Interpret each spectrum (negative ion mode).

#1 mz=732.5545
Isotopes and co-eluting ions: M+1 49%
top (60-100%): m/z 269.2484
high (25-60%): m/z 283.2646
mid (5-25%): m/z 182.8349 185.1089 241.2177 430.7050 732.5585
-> Ion C40H79NO8P-, likely [M-H]- of C40H80NO8P; structure open. Likely class: Glycerophospholipids. RT = 982 s Collision energy 30.
Annotated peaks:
- 241.2177 C15H29O2-
- 269.2484 C17H33O2-
- 283.2646 C18H35O2-
- 732.5585 C40H79NO8P- precursor

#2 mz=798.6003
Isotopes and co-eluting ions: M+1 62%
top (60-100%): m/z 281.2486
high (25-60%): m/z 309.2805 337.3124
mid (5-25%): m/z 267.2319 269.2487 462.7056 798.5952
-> Ion C45H85NO8P-, likely [M-H]- of C45H86NO8P; structure open. Likely class: Glycerophospholipids. RT = 1026 s Collision energy 30.
Annotated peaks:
- 269.2487 C17H33O2-
- 281.2486 C18H33O2-
- 309.2805 C20H37O2-
- 798.5952 C45H85NO8P- precursor

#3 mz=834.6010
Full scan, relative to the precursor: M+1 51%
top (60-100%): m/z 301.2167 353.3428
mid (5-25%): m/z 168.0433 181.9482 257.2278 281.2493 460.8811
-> Ion C48H85NO8P-, likely [M-H]- of C48H86NO8P; structure open. Likely class: Glycerophospholipids. RT = 1029 s Collision energy 30.
Annotated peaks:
- 168.0433 C4H11NO4P-
- 257.2278 C19H29-
- 281.2493 C18H33O2-
- 301.2167 C20H29O2-
- 353.3428 C23H45O2-

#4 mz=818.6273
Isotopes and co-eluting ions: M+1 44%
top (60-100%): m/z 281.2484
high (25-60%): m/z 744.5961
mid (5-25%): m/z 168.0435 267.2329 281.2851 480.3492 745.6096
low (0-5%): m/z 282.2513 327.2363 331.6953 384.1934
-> The ion is C45H89NO9P-. Likely class: Glycerophospholipids. RT = 939 s Collision energy 30.
Annotated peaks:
- 168.0435 C4H11NO4P-
- 267.2329 C17H31O2-
- 281.2484 C18H33O2-
- 281.2851 C19H37O-
- 384.1934 C19H31NO5P-
- 745.6096 C43H86O7P- (loss of C2H3NO2)

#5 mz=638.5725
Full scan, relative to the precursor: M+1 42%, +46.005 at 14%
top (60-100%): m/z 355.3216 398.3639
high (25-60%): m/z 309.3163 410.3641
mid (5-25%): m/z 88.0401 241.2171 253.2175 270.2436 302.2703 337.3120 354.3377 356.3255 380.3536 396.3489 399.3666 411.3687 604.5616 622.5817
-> The ion is C39H76NO5-. Likely class: Sphingolipids. RT = 998 s Collision energy 30.
Annotated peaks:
- 88.0401 C3H6NO2-
- 241.2171 C15H29O2-
- 253.2175 C16H29O2-
- 270.2436 C16H32NO2-
- 302.2703 C17H36NO3-
- 309.3163 C21H41O-
- 337.3120 C22H41O2-
- 354.3377 C22H44NO2-
- 355.3216 C22H43O3-
- 380.3536 C24H46NO2-
- 396.3489 C24H46NO3-
- 398.3639 C24H48NO3-
- 410.3641 C25H48NO3-

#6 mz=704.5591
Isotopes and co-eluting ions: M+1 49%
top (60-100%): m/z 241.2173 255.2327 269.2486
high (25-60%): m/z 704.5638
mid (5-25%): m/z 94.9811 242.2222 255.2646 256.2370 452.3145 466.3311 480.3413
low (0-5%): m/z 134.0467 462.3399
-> Ion C39H79NO7P-, likely [M-H]- of C39H80NO7P; structure open. Likely class: Glycerophospholipids. RT = 993 s Collision energy 30.
Annotated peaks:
- 134.0467 C4H8NO4-
- 241.2173 C15H29O2-
- 255.2327 C16H31O2-
- 269.2486 C17H33O2-
- 452.3145 C22H47NO6P-
- 466.3311 C23H49NO6P-
- 704.5638 C39H79NO7P- precursor

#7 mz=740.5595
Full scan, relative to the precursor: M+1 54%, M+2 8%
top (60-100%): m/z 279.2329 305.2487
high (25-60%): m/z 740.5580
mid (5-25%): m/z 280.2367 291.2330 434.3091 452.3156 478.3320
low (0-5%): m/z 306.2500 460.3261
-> Ion C42H79NO7P-, likely [M-H]- of C42H80NO7P; structure open. Likely class: Glycerophospholipids. RT = 922 s Collision energy 30.
Annotated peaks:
- 279.2329 C18H31O2-
- 291.2330 C19H31O2-
- 305.2487 C20H33O2-
- 452.3156 C22H47NO6P-
- 740.5580 C42H79NO7P- precursor

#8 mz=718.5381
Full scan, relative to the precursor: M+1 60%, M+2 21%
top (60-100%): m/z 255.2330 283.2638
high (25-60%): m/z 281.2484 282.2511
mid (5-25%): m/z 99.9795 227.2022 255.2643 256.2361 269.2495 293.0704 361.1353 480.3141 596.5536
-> The ion is C39H77NO8P-. Likely class: Glycerophospholipids. RT = 950 s Collision energy 30.
Annotated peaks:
- 227.2022 C14H27O2-
- 255.2330 C16H31O2-
- 269.2495 C17H33O2-
- 281.2484 C18H33O2-
- 283.2638 C18H35O2-

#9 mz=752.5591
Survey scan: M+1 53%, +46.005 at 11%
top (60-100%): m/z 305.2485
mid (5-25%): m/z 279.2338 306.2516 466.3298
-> Ion C43H79NO7P-, likely [M-H]- of C43H80NO7P; structure open. Likely class: Glycerophospholipids. RT = 963 s Collision energy 30.
Annotated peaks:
- 279.2338 C18H31O2-
- 305.2485 C20H33O2-
- 466.3298 C23H49NO6P-

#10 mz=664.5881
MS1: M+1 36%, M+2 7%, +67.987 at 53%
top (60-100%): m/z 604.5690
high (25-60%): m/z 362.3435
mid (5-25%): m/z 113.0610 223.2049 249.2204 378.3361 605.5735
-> Ion C41H78NO5-, likely [M+CH3COO]- of C39H75NO3; structure open. Likely class: Sphingolipids. RT = 1004 s Collision energy 30.
Annotated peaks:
- 113.0610 C6H9O2-
- 362.3435 C24H44NO-
- 604.5690 C39H74NO3- (loss of C2H4O2)

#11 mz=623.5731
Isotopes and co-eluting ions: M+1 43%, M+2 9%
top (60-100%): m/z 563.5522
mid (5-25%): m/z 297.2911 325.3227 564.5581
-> Ion C38H75N2O4-, likely [M+CH3COO]- of C36H72N2O2; structure open. RT = 1002 s Collision energy 30.
Annotated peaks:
- 297.2911 C18H37N2O-
- 325.3227 C20H41N2O-
- 563.5522 C36H71N2O2- (loss of C2H4O2)
Chance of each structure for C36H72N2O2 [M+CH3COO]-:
- N-[2-(hexadecanoylamino)ethyl]octadecanamide, CCCCCCCCCCCCCCCCCC(=O)NCCNC(=O)CCCCCCCCCCCCCCC: 12%
- none of these: 88%

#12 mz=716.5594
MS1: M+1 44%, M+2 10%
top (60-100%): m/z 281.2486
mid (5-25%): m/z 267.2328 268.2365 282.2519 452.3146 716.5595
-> Ion C40H79NO7P-, likely [M-H]- of C40H80NO7P; structure open. Likely class: Glycerophospholipids. RT = 967 s Collision energy 30.
Annotated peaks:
- 267.2328 C17H31O2-
- 281.2486 C18H33O2-
- 452.3146 C22H47NO6P-
- 716.5595 C40H79NO7P- precursor

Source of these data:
Acquired on: Thermo Orbitrap ID-X Tribrid
Run type: pooled QC
Method: negative mode lipidomics, C18
Sample: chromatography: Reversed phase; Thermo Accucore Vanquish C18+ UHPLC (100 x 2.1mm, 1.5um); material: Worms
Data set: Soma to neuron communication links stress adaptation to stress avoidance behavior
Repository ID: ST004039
